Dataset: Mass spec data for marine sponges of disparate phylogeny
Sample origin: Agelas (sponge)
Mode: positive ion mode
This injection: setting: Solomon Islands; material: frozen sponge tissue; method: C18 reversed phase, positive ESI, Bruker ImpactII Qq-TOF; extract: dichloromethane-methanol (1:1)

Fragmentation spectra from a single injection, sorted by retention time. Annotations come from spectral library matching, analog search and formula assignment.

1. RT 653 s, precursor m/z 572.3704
mz:86.096 ab:109 C5H12N+, mz:104.107 ab:537 C5H14NO+, mz:105.110 ab:28, mz:124.999 ab:116 C2H6O4P+, mz:166.062 ab:33, mz:184.073 ab:999 C5H15NO4P+, mz:185.076 ab:72, mz:251.847 ab:41, mz:572.371 ab:658 C30H55NO7P+ precursor
Interpretation: lysophosphatidylcholine; LPC 22:4; C30H54NO7P; [M+H]+.

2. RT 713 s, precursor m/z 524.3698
mz:86.096 ab:123 C5H12N+, mz:88.039 ab:33, mz:104.107 ab:492 C5H14NO+, mz:106.049 ab:44 C3H8NO3+, mz:124.999 ab:161 C2H6O4P+, mz:166.062 ab:44 C5H13NO3P+, mz:184.073 ab:999 C5H15NO4P+, mz:185.077 ab:50, mz:249.850 ab:57, mz:251.847 ab:130, mz:253.844 ab:60, mz:341.304 ab:156 C21H41O3+, mz:342.309 ab:34, mz:353.305 ab:29, mz:421.271 ab:47 C21H42O6P+, mz:524.371 ab:881 C26H55NO7P+ precursor
Interpretation: lysophosphatidylcholine; LPC 18:0; C26H54NO7P; [M+H]+.

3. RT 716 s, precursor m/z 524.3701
mz:86.097 ab:149 C5H12N+, mz:98.984 ab:24, mz:104.107 ab:480 C5H14NO+, mz:105.110 ab:30, mz:125.000 ab:118 C2H6O4P+, mz:166.062 ab:27, mz:184.073 ab:999 C5H15NO4P+, mz:185.076 ab:61, mz:249.849 ab:43, mz:251.848 ab:74, mz:253.845 ab:27, mz:341.306 ab:80 C21H41O3+, mz:506.361 ab:22, mz:524.371 ab:676 C26H55NO7P+ precursor
Interpretation: lysophosphatidylcholine; LPC 18:0; C26H54NO7P; [M+H]+.

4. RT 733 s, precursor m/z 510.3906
mz:71.073 ab:20, mz:86.096 ab:182 C5H12N+, mz:98.984 ab:28 H4O4P+, mz:104.107 ab:954 C5H14NO+, mz:105.110 ab:56, mz:124.999 ab:232 C2H6O4P+, mz:166.062 ab:62 C5H13NO3P+, mz:184.073 ab:498 C5H15NO4P+, mz:185.076 ab:24, mz:510.391 ab:999 C26H57NO6P+ precursor
Interpretation: LPC O-18:0, C26H56NO6P, [M+H]+ (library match).

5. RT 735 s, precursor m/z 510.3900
mz:86.096 ab:209 C5H12N+, mz:98.984 ab:26 H4O4P+, mz:104.107 ab:998 C5H14NO+, mz:105.110 ab:48, mz:124.999 ab:238 C2H6O4P+, mz:166.062 ab:60 C5H13NO3P+, mz:184.073 ab:525 C5H15NO4P+, mz:185.076 ab:25, mz:510.391 ab:999 C26H57NO6P+ precursor
Interpretation: LPC O-18:0, C26H56NO6P, [M+H]+ (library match).

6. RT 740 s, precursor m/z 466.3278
mz:83.086 ab:14, mz:84.081 ab:55 C5H10N+, mz:97.101 ab:11, mz:98.097 ab:13, mz:98.984 ab:44 H4O4P+, mz:142.026 ab:22, mz:155.010 ab:82 C3H8O5P+, mz:198.052 ab:23 C5H13NO5P+, mz:294.315 ab:566 C20H40N+, mz:295.319 ab:131, mz:296.322 ab:12, mz:312.326 ab:147 C20H42NO+, mz:313.330 ab:33, mz:392.292 ab:17, mz:423.286 ab:27 C21H44O6P+ (C2H5N lost), mz:448.319 ab:72 C23H47NO5P+ (H2O lost), mz:449.322 ab:14, mz:466.329 ab:999 C23H49NO6P+ precursor
Interpretation: Composition C23H49NO6P+; not identified further. Confidence 1.00.

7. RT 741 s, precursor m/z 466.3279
mz:83.085 ab:11, mz:84.081 ab:47 C5H10N+, mz:98.984 ab:43 H4O4P+, mz:142.026 ab:23 C2H9NO4P+, mz:155.010 ab:64 C3H8O5P+, mz:198.052 ab:20, mz:294.315 ab:535 C20H40N+, mz:295.319 ab:115, mz:312.326 ab:135 C20H42NO+, mz:313.329 ab:25, mz:392.292 ab:17, mz:423.287 ab:25 C21H44O6P+ (C2H5N lost), mz:448.319 ab:74 C23H47NO5P+ (H2O lost), mz:449.321 ab:17, mz:466.329 ab:999 C23H49NO6P+ precursor
Interpretation: Composition C23H49NO6P+; not identified further. Confidence 1.00.

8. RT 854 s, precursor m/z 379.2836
mz:81.070 ab:48 C6H9+, mz:95.086 ab:47 C7H11+, mz:109.065 ab:57 C7H9O+, mz:109.101 ab:41 C8H13+, mz:111.044 ab:62 C6H7O2+, mz:137.059 ab:732 C8H9O2+, mz:138.063 ab:77, mz:333.279 ab:66 C22H37O2+ (CH2O2 lost), mz:361.273 ab:999 C23H37O3+ (H2O lost), mz:362.277 ab:247
Interpretation: Composition C23H39O4+; not identified further. Confidence 1.00.

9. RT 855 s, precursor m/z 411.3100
mz:81.070 ab:40, mz:95.085 ab:45 C7H11+, mz:109.064 ab:37, mz:109.101 ab:29, mz:111.044 ab:50 C6H7O2+, mz:137.059 ab:629 C8H9O2+, mz:138.062 ab:51, mz:147.117 ab:30, mz:361.273 ab:999 C23H37O3+ (CH6O2 lost), mz:362.277 ab:211, mz:363.279 ab:29
Interpretation: Ion formula probably C24H43O5+. Confidence 0.73.

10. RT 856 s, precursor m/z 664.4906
mz:86.096 ab:27, mz:124.999 ab:29, mz:184.073 ab:999 C5H15NO4P+, mz:185.076 ab:57, mz:664.491 ab:280 C35H71NO8P+ precursor
Interpretation: Ion C35H71NO8P+, likely [M+H]+ of C35H70NO8P; structure open. Likely class: Glycerophospholipids. Confidence 1.00.

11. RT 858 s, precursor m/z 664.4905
mz:86.096 ab:32, mz:124.999 ab:37, mz:184.073 ab:999 C5H15NO4P+, mz:185.076 ab:53, mz:664.492 ab:288 C35H71NO8P+ precursor
Interpretation: Fragments are those of a phosphatidylcholine. Mass fits PC 27:0, C35H70NO8P, as [M+H]+.

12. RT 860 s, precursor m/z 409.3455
mz:69.070 ab:103 C5H9+, mz:81.070 ab:140 C6H9+, mz:83.085 ab:999 C6H11+, mz:84.089 ab:77, mz:97.101 ab:167 C7H13+, mz:109.101 ab:114 C8H13+, mz:139.147 ab:197 C10H19+, mz:157.101 ab:138 C12H13+, mz:199.147 ab:106 C15H19+, mz:211.147 ab:188 C16H19+, mz:213.163 ab:73 C16H21+, mz:251.179 ab:154 C19H23+, mz:253.194 ab:108 C19H25+, mz:269.189 ab:122 C19H25O+, mz:271.205 ab:77 C19H27O+, mz:311.237 ab:137 C22H31O+ (C7H14 lost), mz:391.336 ab:203 C29H43+ (H2O lost), mz:409.346 ab:995 C29H45O+ precursor
Interpretation: Composition C29H45O+; not identified further. Likely class: Steroids and steroid derivatives. Confidence 0.99.

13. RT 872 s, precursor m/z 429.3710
mz:95.086 ab:73 C7H11+, mz:107.084 ab:59 C8H11+, mz:121.101 ab:89 C9H13+, mz:131.085 ab:96 C10H11+, mz:145.100 ab:146 C11H13+, mz:159.117 ab:110 C12H15+, mz:173.132 ab:67 C13H17+, mz:271.241 ab:66 C20H31+, mz:289.252 ab:939 C20H33O+, mz:290.255 ab:205, mz:329.284 ab:57 C23H37O+, mz:379.336 ab:137 C28H43+ (CH6O2 lost), mz:395.331 ab:72 C28H43O+ (CH6O lost), mz:397.346 ab:515 C28H45O+ (CH4O lost), mz:398.350 ab:152, mz:411.362 ab:114 C29H47O+ (H2O lost), mz:413.341 ab:140 C28H45O2+ (CH4 lost), mz:429.372 ab:999 C29H49O2+ precursor
Interpretation: Composition C29H49O2+; not identified further. Confidence 1.00.

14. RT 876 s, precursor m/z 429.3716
mz:107.085 ab:66 C8H11+, mz:119.085 ab:74 C9H11+, mz:121.101 ab:97 C9H13+, mz:131.085 ab:138 C10H11+, mz:145.101 ab:95 C11H13+, mz:159.117 ab:85 C12H15+, mz:173.131 ab:85 C13H17+, mz:271.241 ab:70 C20H31+, mz:289.252 ab:918 C20H33O+, mz:290.256 ab:240, mz:303.269 ab:68 C21H35O+, mz:379.336 ab:153 C28H43+ (CH6O2 lost), mz:395.331 ab:78 C28H43O+ (CH6O lost), mz:397.345 ab:496 C28H45O+ (CH4O lost), mz:398.351 ab:127, mz:411.362 ab:122 C29H47O+ (H2O lost), mz:413.340 ab:200 C28H45O2+ (CH4 lost), mz:429.372 ab:999 C29H49O2+ precursor
Interpretation: Composition C29H49O2+; not identified further. Confidence 1.00.

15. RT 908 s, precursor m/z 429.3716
mz:95.085 ab:39, mz:105.070 ab:38, mz:107.085 ab:50 C8H11+, mz:109.101 ab:45 C8H13+, mz:121.101 ab:65 C9H13+, mz:145.101 ab:42 C11H13+, mz:157.100 ab:40 C12H13+, mz:159.117 ab:112 C12H15+, mz:173.132 ab:58 C13H17+, mz:187.148 ab:50 C14H19+, mz:201.164 ab:38, mz:267.210 ab:36, mz:271.242 ab:77 C20H31+, mz:379.336 ab:111 C28H43+ (CH6O2 lost), mz:380.340 ab:40, mz:397.347 ab:999 C28H45O+ (CH4O lost), mz:398.350 ab:280, mz:429.374 ab:61 C29H49O2+ precursor
Interpretation: Composition C29H49O2+; not identified further. Confidence 0.99.

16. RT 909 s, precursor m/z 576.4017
mz:81.070 ab:43 C6H9+, mz:93.070 ab:39, mz:95.086 ab:64 C7H11+, mz:97.101 ab:44 C7H13+, mz:104.107 ab:50 C5H14NO+, mz:109.101 ab:47 C8H13+, mz:119.086 ab:42 C9H11+, mz:121.100 ab:48 C9H13+, mz:129.054 ab:143 C6H9O3+, mz:133.101 ab:57 C10H13+, mz:343.337 ab:52 C25H43+, mz:435.383 ab:999 C28H51O3+, mz:436.386 ab:280, mz:437.391 ab:59, mz:576.403 ab:171 C30H59NO7P+ precursor
Interpretation: Composition C30H59NO7P+; not identified further. Confidence 0.97.

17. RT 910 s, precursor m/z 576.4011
mz:81.070 ab:49 C6H9+, mz:95.086 ab:67 C7H11+, mz:104.107 ab:40 C5H14NO+, mz:109.101 ab:36, mz:121.101 ab:45 C9H13+, mz:129.054 ab:140 C6H9O3+, mz:133.100 ab:48, mz:435.383 ab:999 C28H51O3+, mz:436.388 ab:289, mz:437.393 ab:45, mz:576.404 ab:160 C30H59NO7P+ precursor
Interpretation: Composition C30H59NO7P+; not identified further. Confidence 0.97.

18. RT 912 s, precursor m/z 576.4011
mz:81.071 ab:51 C6H9+, mz:95.086 ab:70 C7H11+, mz:129.054 ab:104 C6H9O3+, mz:133.101 ab:56 C10H13+, mz:404.389 ab:48 C27H50NO+, mz:435.384 ab:999 C28H51O3+, mz:436.387 ab:282, mz:576.403 ab:198 C30H59NO7P+ precursor
Interpretation: Composition C30H59NO7P+; not identified further. Confidence 0.97.

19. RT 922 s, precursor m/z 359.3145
mz:71.086 ab:97 C5H11+, mz:81.070 ab:76 C6H9+, mz:83.086 ab:67 C6H11+, mz:85.101 ab:113 C6H13+, mz:95.085 ab:320 C7H11+, mz:97.101 ab:119 C7H13+, mz:99.117 ab:35 C7H15+, mz:109.101 ab:139 C8H13+, mz:111.117 ab:83 C8H15+, mz:123.117 ab:113 C9H15+, mz:137.133 ab:81 C10H17+, mz:249.258 ab:86 C18H33+, mz:267.268 ab:777 C18H35O+ (C3H8O3 lost), mz:268.271 ab:148, mz:285.279 ab:107 C18H37O2+ (C3H6O2 lost), mz:303.289 ab:32, mz:341.305 ab:999 C21H41O3+ (H2O lost), mz:342.309 ab:231
Interpretation: Level 3: C21H42O4 | [M+H]+ | MG 18:0 or isomer.

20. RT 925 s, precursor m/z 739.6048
mz:184.073 ab:295 C9H12O4+•, mz:381.297 ab:999 C21H42NaO4+, mz:382.301 ab:218, mz:383.303 ab:29
Interpretation: Composition C42H84NaO8+; not identified further. Confidence 0.96.

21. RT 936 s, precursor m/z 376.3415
mz:71.085 ab:73 C5H11+, mz:81.070 ab:41 C6H9+, mz:83.086 ab:37 C6H11+, mz:85.101 ab:87 C6H13+, mz:95.086 ab:125 C7H11+, mz:97.101 ab:53 C7H13+, mz:109.101 ab:85 C8H13+, mz:267.268 ab:653, mz:268.271 ab:128, mz:285.278 ab:56 C18H37O2+ (C3H9NO2 lost), mz:341.305 ab:999 C21H41O3+ (H2O + NH3 lost), mz:342.309 ab:197, mz:359.315 ab:209, mz:360.319 ab:43
Interpretation: [M+NH4]+ of C21H42O4. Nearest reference: MG 18:0; the fit is partial.

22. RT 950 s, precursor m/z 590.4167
mz:81.070 ab:51 C6H9+, mz:95.086 ab:86 C7H11+, mz:109.101 ab:64 C8H13+, mz:119.086 ab:36, mz:121.100 ab:37, mz:129.054 ab:138 C6H9O3+, mz:133.101 ab:48 C10H13+, mz:216.064 ab:44 C12H10NO3+, mz:447.381 ab:98 C29H51O3+, mz:449.399 ab:999 C29H53O3+, mz:450.402 ab:315, mz:451.406 ab:60, mz:588.402 ab:130, mz:590.416 ab:197 C31H61NO7P+ precursor
Interpretation: Composition C31H61NO7P+; not identified further. Confidence 0.95.

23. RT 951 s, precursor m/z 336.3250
mz:69.070 ab:160 C5H9+, mz:81.070 ab:265 C6H9+, mz:83.085 ab:269 C6H11+, mz:93.070 ab:85 C7H9+, mz:95.085 ab:433 C7H11+, mz:97.101 ab:206 C7H13+, mz:100.076 ab:92 C5H10NO+, mz:107.085 ab:109 C8H11+, mz:109.101 ab:231 C8H13+, mz:111.117 ab:87 C8H15+, mz:114.091 ab:94 C6H12NO+, mz:121.101 ab:128 C9H13+, mz:123.117 ab:129 C9H15+, mz:135.116 ab:93 C10H15+, mz:301.289 ab:246 C22H37+ (H2O + NH3 lost), mz:319.299 ab:999 C22H39O+ (NH3 lost), mz:320.302 ab:245, mz:336.326 ab:817 C22H42NO+ precursor
Interpretation: Composition C22H42NO+; not identified further. Confidence 0.96.

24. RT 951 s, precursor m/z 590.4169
mz:81.070 ab:43 C6H9+, mz:83.086 ab:41 C6H11+, mz:93.070 ab:39, mz:95.086 ab:82 C7H11+, mz:97.101 ab:38, mz:109.101 ab:59 C8H13+, mz:119.085 ab:35, mz:129.054 ab:123 C6H9O3+, mz:133.101 ab:47 C10H13+, mz:135.116 ab:32, mz:357.353 ab:32, mz:418.405 ab:32, mz:447.383 ab:37, mz:449.398 ab:999 C29H53O3+, mz:450.402 ab:302, mz:451.405 ab:51, mz:588.403 ab:38, mz:590.418 ab:192 C31H61NO7P+ precursor
Interpretation: Composition C31H61NO7P+; not identified further. Confidence 0.95.

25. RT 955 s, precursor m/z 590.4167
mz:81.069 ab:49 C6H9+, mz:83.086 ab:34, mz:93.070 ab:32, mz:95.085 ab:80 C7H11+, mz:97.101 ab:34, mz:109.101 ab:46 C8H13+, mz:119.085 ab:32, mz:121.100 ab:38, mz:129.054 ab:123 C6H9O3+, mz:133.101 ab:42 C10H13+, mz:135.116 ab:27, mz:216.062 ab:27, mz:357.351 ab:41 C26H45+, mz:418.406 ab:36, mz:449.398 ab:999 C29H53O3+, mz:450.402 ab:310, mz:451.405 ab:58, mz:590.417 ab:191 C31H61NO7P+ precursor
Interpretation: Composition C31H61NO7P+; not identified further. Confidence 0.95.

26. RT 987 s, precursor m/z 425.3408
mz:83.086 ab:111 C6H11+, mz:173.096 ab:70 C12H13O+, mz:191.106 ab:49 C12H15O2+, mz:425.341 ab:999 C29H45O2+ precursor
Interpretation: Composition C29H45O2+; not identified further. Confidence 0.99.
Structure candidates for C29H44O2 [M+H]+, most likely first: CCC(C=CC(C)C1CCC2C3=C(CCC21C)C1(C)CCC(O)CC1=CC3=O)C(C)C: 41%; stigmasta-4,22-diene-3,6-dione, CCC(C=CC(C)C1CCC2C3CC(=O)C4=CC(=O)CCC4(C)C3CCC12C)C(C)C: 4%; not listed: 55%

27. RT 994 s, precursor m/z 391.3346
mz:81.070 ab:27 C6H9+, mz:83.086 ab:56 C6H11+, mz:93.070 ab:35 C7H9+, mz:95.086 ab:39 C7H11+, mz:107.085 ab:35 C8H11+, mz:109.101 ab:25 C8H13+, mz:121.101 ab:39 C9H13+, mz:137.095 ab:51, mz:142.077 ab:29, mz:149.132 ab:44 C11H17+, mz:155.084 ab:28 C12H11+, mz:157.101 ab:386 C12H13+, mz:158.104 ab:48, mz:159.116 ab:165 C12H15+, mz:171.116 ab:24 C13H15+, mz:251.178 ab:26, mz:389.320 ab:49, mz:391.334 ab:999 C29H43+ precursor
Interpretation: Composition C29H43+; not identified further. This ion alone may not settle the call. Confidence 0.97.

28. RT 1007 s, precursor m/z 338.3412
mz:69.070 ab:47 C5H9+, mz:81.070 ab:47 C6H9+, mz:83.086 ab:82 C6H11+, mz:93.070 ab:43 C7H9+, mz:95.085 ab:54 C7H11+, mz:97.065 ab:37 C6H9O+, mz:97.101 ab:92 C7H13+, mz:100.076 ab:47 C5H10NO+, mz:107.085 ab:35 C8H11+, mz:109.101 ab:51 C8H13+, mz:111.080 ab:33 C7H11O+, mz:111.116 ab:38 C8H15+, mz:114.091 ab:39 C6H12NO+, mz:121.101 ab:45 C9H13+, mz:303.304 ab:75 C22H39+ (H2O + NH3 lost), mz:321.315 ab:202 C22H41O+ (NH3 lost), mz:322.318 ab:51, mz:338.341 ab:999 C22H44NO+ precursor
Interpretation: Composition C22H44NO+; not identified further. Likely class: Fatty Acyls. Confidence 1.00.

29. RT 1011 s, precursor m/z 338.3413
mz:69.070 ab:72 C5H9+, mz:81.070 ab:60 C6H9+, mz:83.086 ab:127 C6H11+, mz:93.070 ab:54 C7H9+, mz:95.085 ab:87 C7H11+, mz:97.065 ab:56 C6H9O+, mz:97.101 ab:128 C7H13+, mz:100.076 ab:70 C5H10NO+, mz:107.085 ab:54 C8H11+, mz:109.101 ab:57 C8H13+, mz:111.116 ab:56 C8H15+, mz:114.091 ab:63 C6H12NO+, mz:121.101 ab:61 C9H13+, mz:135.116 ab:59 C10H15+, mz:303.304 ab:110 C22H39+ (H2O + NH3 lost), mz:321.314 ab:274 C22H41O+ (NH3 lost), mz:322.318 ab:64, mz:338.341 ab:999 C22H44NO+ precursor
Interpretation: Composition C22H44NO+; not identified further. Confidence 1.00.
